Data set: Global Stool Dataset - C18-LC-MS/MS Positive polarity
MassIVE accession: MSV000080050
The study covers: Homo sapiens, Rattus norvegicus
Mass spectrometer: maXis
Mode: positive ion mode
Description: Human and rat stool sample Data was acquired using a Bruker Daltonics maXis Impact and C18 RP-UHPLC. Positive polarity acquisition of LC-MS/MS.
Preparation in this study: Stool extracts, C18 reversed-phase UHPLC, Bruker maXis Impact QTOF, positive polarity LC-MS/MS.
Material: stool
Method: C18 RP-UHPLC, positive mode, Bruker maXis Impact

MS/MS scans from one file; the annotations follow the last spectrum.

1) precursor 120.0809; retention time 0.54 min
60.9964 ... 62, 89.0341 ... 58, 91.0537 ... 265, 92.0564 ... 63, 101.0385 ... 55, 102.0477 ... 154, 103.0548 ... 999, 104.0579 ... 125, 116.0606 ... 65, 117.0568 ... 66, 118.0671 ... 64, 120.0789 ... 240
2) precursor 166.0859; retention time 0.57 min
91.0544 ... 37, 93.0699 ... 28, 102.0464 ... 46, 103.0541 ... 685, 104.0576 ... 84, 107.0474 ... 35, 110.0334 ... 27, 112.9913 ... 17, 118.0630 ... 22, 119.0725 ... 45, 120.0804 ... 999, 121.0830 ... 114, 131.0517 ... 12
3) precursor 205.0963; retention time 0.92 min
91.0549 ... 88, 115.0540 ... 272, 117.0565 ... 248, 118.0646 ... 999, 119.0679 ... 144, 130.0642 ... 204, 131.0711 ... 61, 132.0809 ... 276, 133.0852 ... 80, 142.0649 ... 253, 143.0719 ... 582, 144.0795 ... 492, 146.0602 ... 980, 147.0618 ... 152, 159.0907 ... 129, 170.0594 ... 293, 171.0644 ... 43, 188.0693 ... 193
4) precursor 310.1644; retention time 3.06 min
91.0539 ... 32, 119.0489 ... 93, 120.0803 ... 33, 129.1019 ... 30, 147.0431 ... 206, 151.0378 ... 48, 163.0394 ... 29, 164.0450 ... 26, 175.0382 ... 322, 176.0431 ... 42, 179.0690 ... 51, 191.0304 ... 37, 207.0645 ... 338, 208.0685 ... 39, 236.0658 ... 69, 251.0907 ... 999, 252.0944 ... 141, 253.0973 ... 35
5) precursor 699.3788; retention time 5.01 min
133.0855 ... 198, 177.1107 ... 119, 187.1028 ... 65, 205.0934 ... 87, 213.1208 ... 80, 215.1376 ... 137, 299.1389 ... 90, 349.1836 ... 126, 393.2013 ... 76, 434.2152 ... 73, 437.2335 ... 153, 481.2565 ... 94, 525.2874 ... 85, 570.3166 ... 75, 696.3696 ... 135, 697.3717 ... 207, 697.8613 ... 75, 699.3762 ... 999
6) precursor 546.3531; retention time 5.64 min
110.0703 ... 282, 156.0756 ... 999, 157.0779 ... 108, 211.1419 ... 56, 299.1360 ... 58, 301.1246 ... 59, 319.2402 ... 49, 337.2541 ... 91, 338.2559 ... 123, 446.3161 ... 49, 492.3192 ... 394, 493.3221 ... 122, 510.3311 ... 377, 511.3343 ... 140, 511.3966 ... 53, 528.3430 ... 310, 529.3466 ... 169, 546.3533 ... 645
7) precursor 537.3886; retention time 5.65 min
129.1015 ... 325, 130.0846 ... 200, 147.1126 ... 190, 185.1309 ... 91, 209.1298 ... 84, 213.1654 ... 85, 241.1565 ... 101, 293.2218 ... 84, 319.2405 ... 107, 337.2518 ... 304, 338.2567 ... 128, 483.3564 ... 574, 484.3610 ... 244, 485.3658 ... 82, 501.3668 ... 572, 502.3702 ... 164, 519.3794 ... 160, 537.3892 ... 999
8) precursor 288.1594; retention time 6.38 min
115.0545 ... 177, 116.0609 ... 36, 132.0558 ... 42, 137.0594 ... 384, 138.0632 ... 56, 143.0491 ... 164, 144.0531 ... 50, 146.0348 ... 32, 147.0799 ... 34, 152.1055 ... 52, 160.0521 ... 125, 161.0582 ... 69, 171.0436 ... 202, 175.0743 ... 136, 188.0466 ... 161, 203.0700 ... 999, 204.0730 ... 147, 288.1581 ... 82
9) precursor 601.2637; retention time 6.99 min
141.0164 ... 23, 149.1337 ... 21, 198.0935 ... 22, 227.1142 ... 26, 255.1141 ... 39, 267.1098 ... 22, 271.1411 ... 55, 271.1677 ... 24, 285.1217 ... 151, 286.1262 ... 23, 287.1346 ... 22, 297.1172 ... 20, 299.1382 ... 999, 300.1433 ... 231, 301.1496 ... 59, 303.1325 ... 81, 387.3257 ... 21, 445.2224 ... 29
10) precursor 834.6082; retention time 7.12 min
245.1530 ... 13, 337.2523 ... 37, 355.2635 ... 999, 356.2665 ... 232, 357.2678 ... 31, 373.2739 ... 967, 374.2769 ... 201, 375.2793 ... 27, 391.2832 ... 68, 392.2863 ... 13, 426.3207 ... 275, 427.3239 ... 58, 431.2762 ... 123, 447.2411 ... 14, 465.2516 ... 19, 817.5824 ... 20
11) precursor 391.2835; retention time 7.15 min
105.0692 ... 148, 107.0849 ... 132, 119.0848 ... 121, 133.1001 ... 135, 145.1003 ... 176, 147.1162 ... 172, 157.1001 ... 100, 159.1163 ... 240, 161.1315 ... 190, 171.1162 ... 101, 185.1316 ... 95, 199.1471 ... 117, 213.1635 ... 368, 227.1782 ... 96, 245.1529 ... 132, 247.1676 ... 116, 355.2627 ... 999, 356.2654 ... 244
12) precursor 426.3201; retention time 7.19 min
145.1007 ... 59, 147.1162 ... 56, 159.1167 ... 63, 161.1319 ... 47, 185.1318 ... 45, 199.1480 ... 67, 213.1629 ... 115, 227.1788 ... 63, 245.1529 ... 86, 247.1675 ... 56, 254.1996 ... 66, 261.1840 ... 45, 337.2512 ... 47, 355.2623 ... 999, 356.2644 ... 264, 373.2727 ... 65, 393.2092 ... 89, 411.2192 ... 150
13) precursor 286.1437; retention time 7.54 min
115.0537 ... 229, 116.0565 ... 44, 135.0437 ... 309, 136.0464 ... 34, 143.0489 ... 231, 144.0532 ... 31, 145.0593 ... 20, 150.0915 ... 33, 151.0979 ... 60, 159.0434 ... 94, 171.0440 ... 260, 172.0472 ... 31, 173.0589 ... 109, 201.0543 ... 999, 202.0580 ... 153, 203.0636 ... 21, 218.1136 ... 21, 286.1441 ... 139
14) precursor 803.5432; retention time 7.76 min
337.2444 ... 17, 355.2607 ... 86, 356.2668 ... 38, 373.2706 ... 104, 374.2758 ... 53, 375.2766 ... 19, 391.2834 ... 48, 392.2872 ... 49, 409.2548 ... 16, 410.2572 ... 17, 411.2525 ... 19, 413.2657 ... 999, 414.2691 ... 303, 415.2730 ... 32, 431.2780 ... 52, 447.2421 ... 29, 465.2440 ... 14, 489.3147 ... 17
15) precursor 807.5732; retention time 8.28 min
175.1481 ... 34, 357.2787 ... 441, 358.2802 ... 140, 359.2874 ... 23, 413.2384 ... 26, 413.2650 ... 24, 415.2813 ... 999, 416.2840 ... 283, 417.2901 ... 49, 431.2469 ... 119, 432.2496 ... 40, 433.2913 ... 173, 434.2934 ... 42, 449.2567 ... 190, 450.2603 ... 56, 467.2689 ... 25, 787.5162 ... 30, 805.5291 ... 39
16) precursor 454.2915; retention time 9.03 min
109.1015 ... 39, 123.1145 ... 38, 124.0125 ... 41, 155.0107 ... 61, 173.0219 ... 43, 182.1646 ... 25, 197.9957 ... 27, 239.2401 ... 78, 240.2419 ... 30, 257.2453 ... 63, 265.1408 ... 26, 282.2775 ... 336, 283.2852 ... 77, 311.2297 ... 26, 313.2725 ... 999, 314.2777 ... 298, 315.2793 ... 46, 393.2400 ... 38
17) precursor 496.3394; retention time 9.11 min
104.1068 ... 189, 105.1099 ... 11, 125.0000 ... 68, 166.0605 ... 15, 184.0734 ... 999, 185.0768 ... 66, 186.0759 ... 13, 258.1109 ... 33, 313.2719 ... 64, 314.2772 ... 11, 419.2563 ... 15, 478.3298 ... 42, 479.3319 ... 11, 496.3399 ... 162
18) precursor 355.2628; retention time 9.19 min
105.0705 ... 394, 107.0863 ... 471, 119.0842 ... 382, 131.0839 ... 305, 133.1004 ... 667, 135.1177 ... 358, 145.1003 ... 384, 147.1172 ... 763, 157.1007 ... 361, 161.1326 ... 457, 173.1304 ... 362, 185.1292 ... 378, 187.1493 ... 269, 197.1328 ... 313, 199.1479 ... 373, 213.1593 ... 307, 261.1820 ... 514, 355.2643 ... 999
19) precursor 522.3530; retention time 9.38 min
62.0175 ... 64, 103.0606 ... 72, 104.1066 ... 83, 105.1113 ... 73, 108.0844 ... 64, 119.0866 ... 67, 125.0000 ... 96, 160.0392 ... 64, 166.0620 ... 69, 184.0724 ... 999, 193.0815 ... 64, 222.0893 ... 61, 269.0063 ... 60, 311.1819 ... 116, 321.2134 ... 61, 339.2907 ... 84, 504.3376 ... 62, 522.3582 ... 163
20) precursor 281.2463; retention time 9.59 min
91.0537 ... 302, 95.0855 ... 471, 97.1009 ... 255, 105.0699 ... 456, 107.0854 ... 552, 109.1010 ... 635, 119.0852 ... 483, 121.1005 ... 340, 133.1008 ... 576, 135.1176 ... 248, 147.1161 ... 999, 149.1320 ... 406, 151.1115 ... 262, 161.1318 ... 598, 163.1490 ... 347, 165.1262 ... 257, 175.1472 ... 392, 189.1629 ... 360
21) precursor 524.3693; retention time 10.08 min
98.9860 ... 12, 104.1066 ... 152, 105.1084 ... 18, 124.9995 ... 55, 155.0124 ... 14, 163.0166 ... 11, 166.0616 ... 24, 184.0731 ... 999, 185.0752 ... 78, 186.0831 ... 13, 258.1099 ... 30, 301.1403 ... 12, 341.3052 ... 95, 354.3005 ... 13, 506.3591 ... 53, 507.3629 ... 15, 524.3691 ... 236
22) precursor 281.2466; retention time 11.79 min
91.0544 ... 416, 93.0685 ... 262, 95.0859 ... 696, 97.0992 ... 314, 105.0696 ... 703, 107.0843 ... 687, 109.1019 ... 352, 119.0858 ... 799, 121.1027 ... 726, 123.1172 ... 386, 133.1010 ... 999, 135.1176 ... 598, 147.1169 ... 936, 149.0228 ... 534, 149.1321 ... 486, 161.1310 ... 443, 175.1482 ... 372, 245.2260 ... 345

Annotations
1 (120.0809): Composition C8H10N+; not identified further.
Peak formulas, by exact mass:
m/z 91.0537 C7H7+ (loss of CH3N)
m/z 103.0548 C8H7+ (loss of NH3)
2 (166.0859): [M+H]+ of Phenylalanine (C9H11NO2); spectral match. NC(Cc1ccccc1)C(=O)O.
Peak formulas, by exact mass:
m/z 91.0544 C7H7+ benzyl/tropylium
m/z 93.0699 C7H9+ from *Cc1ccccc1
m/z 103.0541 C8H7+ (loss of CH5NO2)
m/z 120.0804 C8H10N+ phenylalanine immonium
3 (205.0963): [M+H]+, C11H12N2O2, NC(Cc1c[nH]c2ccccc12)C(=O)O, Tryptophan [level 2].
Peak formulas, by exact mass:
m/z 91.0549 C7H7+
m/z 115.0540 C9H7+ (loss of C2H6N2O2)
m/z 117.0565 C8H7N+•
m/z 118.0646 C8H8N+ from *c1c[nH]c2ccccc12
m/z 130.0642 C9H8N+ indolylmethyl (quinolinium)
m/z 132.0809 C9H10N+ from *Cc1c[nH]c2ccccc12
m/z 142.0649 C10H8N+ (loss of CH5NO2)
m/z 143.0719 C10H9N+•
m/z 144.0795 C10H10N+ (loss of CH3NO2)
m/z 146.0602 C9H8NO+ (loss of C2H5NO)
m/z 159.0907 C10H11N2+ tryptophan immonium
m/z 170.0594 C11H8NO+ (loss of H2O + NH3)
m/z 188.0693 C11H10NO2+ (loss of NH3)
4 (310.1644): Tentative: Sinapine (C16H24NO5, [M]+), C(C[N+](C)(C)C)OC(=O)C=Cc1cc(OC)c(O)c(OC)c1, or a close isomer. Belongs to Phenylpropanoids and polyketides / Cinnamic acids and derivatives.
Peak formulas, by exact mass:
m/z 119.0489 C8H7O+
m/z 147.0431 C9H7O2+
m/z 151.0378 C8H7O3+
m/z 163.0394 C9H7O3+
m/z 179.0690 C10H11O3+
m/z 207.0645 C11H11O4+
m/z 251.0907 C13H15O5+ (loss of C3H9N)
5 (699.3788): Not annotated.
6 (546.3531): [M+H]+ of C30H47N3O6. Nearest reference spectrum His-CA, CC(CCC(=O)NC(Cc1c[nH]cn1)C(=O)O)C1CCC2C3C(O)CC4CC(O)CCC4(C)C3CC(O)C12C; the fit is partial, so an isomer is as likely.
Peak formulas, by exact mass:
m/z 110.0703 C5H8N3+
m/z 156.0756 C6H10N3O2+
m/z 319.2402 C24H31+
m/z 338.2559 C19H34N2O3+•
m/z 446.3161 C29H40N3O+
m/z 492.3192 C30H42N3O3+ (loss of 3 H2O)
m/z 510.3311 C30H44N3O4+ (loss of 2 H2O)
m/z 528.3430 C30H46N3O5+ (loss of H2O)
m/z 529.3466 C30H47N3O5+•
m/z 546.3533 precursor
7 (537.3886): [M+H]+ of C30H52N2O6. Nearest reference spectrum Lys-CA, CC(CCC(=O)NC(CCCCN)C(=O)O)C1CCC2C3C(O)CC4CC(O)CCC4(C)C3CC(O)C12C; the fit is partial, so an isomer is as likely.
Peak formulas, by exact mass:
m/z 129.1015 C6H13N2O+
m/z 147.1126 C6H15N2O2+
m/z 185.1309 C14H17+
m/z 241.1565 C17H21O+
m/z 293.2218 C17H29N2O2+
m/z 483.3564 C30H47N2O3+ (loss of 3 H2O)
m/z 501.3668 C30H49N2O4+ (loss of 2 H2O)
m/z 519.3794 C30H51N2O5+ (loss of H2O)
m/z 537.3892 precursor
8 (288.1594): Composition C17H22NO3+; not identified further. Class: Phenols.
Peak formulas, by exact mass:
m/z 115.0545 C9H7+
m/z 137.0594 C8H9O2+
m/z 143.0491 C10H7O+
m/z 160.0521 C10H8O2+•
m/z 161.0582 C10H9O2+
m/z 171.0436 C11H7O2+
m/z 175.0743 C11H11O2+
m/z 188.0466 C11H8O3+•
m/z 203.0700 C12H11O3+ (loss of C5H11N)
m/z 288.1581 precursor
9 (601.2637): Composition C33H37N4O7+; not identified further.
Peak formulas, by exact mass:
m/z 285.1217 C16H17N2O3+
m/z 299.1382 C17H19N2O3+
m/z 303.1325 C16H19N2O4+
10 (834.6082): Composition C48H84NO10+; not identified further. Class: Steroids and steroid derivatives.
Peak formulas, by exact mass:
m/z 355.2635 C24H35O2+
m/z 373.2739 C24H37O3+
m/z 391.2832 C24H39O4+
m/z 426.3207 C24H44NO5+
m/z 431.2762 C26H39O5+
11 (391.2835): Composition C24H39O4+; not identified further. Class: Steroids and steroid derivatives. Confidence 1.00.
Peak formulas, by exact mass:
m/z 105.0692 C8H9+
m/z 107.0849 C8H11+
m/z 119.0848 C9H11+
m/z 133.1001 C10H13+
m/z 145.1003 C11H13+
m/z 147.1162 C11H15+
m/z 157.1001 C12H13+
m/z 159.1163 C12H15+
m/z 161.1315 C12H17+
m/z 171.1162 C13H15+
m/z 185.1316 C14H17+
m/z 199.1471 C15H19+
m/z 213.1635 C16H21+
m/z 227.1782 C17H23+
m/z 245.1529 C16H21O2+
m/z 247.1676 C16H23O2+
m/z 355.2627 C24H35O2+ (loss of 2 H2O)
12 (426.3201): Formula C24H40O5, ion [M+NH4]+. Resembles cholic acid (CC12C(O)CC3C(C(O)CC4CC(O)CCC43C)C1CCC2C(C)CCC(=O)O) but not peak for peak; possibly an isomer. (Steroids and steroid derivatives).
Peak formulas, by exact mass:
m/z 145.1007 C11H13+
m/z 147.1162 C11H15+
m/z 159.1167 C12H15+
m/z 161.1319 C12H17+
m/z 185.1318 C14H17+
m/z 199.1480 C15H19+
m/z 213.1629 C16H21+
m/z 227.1788 C17H23+
m/z 337.2512 C24H33O+ (loss of H11NO4)
m/z 355.2623 C24H35O2+ (loss of H9NO3)
13 (286.1437): [M+H]+, C17H19NO3, O=C(C=CC=Cc1ccc2c(c1)OCO2)N1CCCCC1, Piperine [level 2].
Peak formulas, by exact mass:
m/z 115.0537 C9H7+
m/z 135.0437 C8H7O2+
m/z 143.0489 C10H7O+
m/z 150.0915 C9H12NO+
m/z 159.0434 C10H7O2+
m/z 171.0440 C11H7O2+
m/z 173.0589 C11H9O2+ from *C=CC=Cc1ccc2c(c1)OCO2
m/z 201.0543 C12H9O3+ from *C(=O)C=CC=Cc1ccc2c(c1)OCO2
m/z 286.1441 precursor
14 (803.5432): Composition C48H76NaO8+; not identified further. Class: Steroids and steroid derivatives. Confidence 1.00.
Peak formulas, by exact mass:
m/z 391.2834 C24H39O4+
15 (807.5732): Composition C48H80NaO8+; not identified further. Class: Steroids and steroid derivatives.
Peak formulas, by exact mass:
m/z 357.2787 C24H37O2+
16 (454.2915): [M+H]+ of LPE 16:0, C21H44NO7P (rule-based lipid annotation).
Peak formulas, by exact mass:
m/z 155.0107 C3H8O5P+
m/z 257.2453 C16H33O2+
m/z 282.2775 C18H36NO+
m/z 313.2725 C19H37O3+
17 (496.3394): Level 3: LPC 16:0 | C24H50NO7P | [M+H]+.
Peak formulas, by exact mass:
m/z 104.1068 C5H14NO+
m/z 125.0000 C2H6O4P+
m/z 184.0734 C5H15NO4P+
m/z 313.2719 C19H37O3+
m/z 478.3298 C24H49NO6P+ (loss of H2O)
m/z 496.3399 precursor
18 (355.2628): Composition C24H35O2+; not identified further.
Peak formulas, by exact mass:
m/z 105.0705 C8H9+
m/z 119.0842 C9H11+
m/z 133.1004 C10H13+
m/z 145.1003 C11H13+
m/z 147.1172 C11H15+
m/z 157.1007 C12H13+
m/z 161.1326 C12H17+
m/z 197.1328 C15H17+
m/z 199.1479 C15H19+
m/z 355.2643 precursor
19 (522.3530): LPC 18:1, C26H52NO7P, [M+H]+; lysophosphatidylcholine by its class-specific fragments.
Peak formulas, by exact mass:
m/z 104.1066 C5H14NO+
m/z 125.0000 C2H6O4P+
m/z 160.0392 C9H6NO2+
m/z 166.0620 C5H13NO3P+
m/z 184.0724 C5H15NO4P+
m/z 522.3582 precursor
20 (281.2463): Composition C18H33O2+; not identified further. Another ion of the same compound would help confirm this.
Peak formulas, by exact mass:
m/z 91.0537 C7H7+
m/z 95.0855 C7H11+
m/z 97.1009 C7H13+
m/z 105.0699 C8H9+
m/z 107.0854 C8H11+
m/z 109.1010 C8H13+
m/z 119.0852 C9H11+
m/z 121.1005 C9H13+
m/z 133.1008 C10H13+
m/z 147.1161 C11H15+
m/z 149.1320 C11H17+
m/z 151.1115 C10H15O+
m/z 165.1262 C11H17O+
21 (524.3693): [M+H]+ of LPC 18:0, C26H54NO7P (rule-based lipid annotation).
Peak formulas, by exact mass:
m/z 104.1066 C5H14NO+
m/z 124.9995 C2H6O4P+
m/z 184.0731 C5H15NO4P+
m/z 341.3052 C21H41O3+
m/z 506.3591 C26H53NO6P+ (loss of H2O)
m/z 524.3691 precursor
22 (281.2466): Composition C18H33O2+; not identified further.
Peak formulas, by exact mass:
m/z 91.0544 C7H7+
m/z 95.0859 C7H11+
m/z 105.0696 C8H9+
m/z 107.0843 C8H11+
m/z 119.0858 C9H11+
m/z 123.1172 C9H15+
m/z 133.1010 C10H13+
m/z 147.1169 C11H15+
m/z 149.1321 C11H17+
m/z 245.2260 C18H29+ (loss of 2 H2O)
